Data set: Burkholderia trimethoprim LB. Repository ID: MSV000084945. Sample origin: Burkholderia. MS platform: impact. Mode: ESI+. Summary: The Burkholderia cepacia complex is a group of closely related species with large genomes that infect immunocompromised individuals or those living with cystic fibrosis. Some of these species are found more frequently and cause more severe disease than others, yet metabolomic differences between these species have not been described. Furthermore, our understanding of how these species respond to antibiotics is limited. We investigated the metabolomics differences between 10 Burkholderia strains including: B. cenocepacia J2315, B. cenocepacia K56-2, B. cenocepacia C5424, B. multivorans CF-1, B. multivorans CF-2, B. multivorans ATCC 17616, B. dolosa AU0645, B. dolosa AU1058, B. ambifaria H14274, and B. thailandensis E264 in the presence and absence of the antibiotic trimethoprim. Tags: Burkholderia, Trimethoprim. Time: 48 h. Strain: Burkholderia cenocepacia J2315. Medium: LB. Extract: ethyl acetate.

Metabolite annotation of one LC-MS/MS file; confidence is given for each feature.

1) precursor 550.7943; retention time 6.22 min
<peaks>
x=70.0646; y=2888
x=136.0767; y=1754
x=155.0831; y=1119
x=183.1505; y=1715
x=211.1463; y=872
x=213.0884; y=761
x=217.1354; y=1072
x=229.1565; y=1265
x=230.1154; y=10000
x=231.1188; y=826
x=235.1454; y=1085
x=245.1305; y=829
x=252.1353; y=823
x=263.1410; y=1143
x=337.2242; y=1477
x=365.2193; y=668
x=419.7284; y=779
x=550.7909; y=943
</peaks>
Unknown.

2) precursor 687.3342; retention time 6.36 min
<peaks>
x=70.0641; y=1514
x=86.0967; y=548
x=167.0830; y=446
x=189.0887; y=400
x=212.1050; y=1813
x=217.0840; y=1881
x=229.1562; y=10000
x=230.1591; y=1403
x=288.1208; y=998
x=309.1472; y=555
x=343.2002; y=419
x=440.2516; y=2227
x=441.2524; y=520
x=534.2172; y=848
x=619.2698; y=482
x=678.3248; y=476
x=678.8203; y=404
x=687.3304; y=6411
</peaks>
Not annotated.

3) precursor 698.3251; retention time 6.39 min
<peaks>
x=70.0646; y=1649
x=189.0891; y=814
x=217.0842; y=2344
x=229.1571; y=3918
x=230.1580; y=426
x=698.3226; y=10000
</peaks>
No confident match or formula.
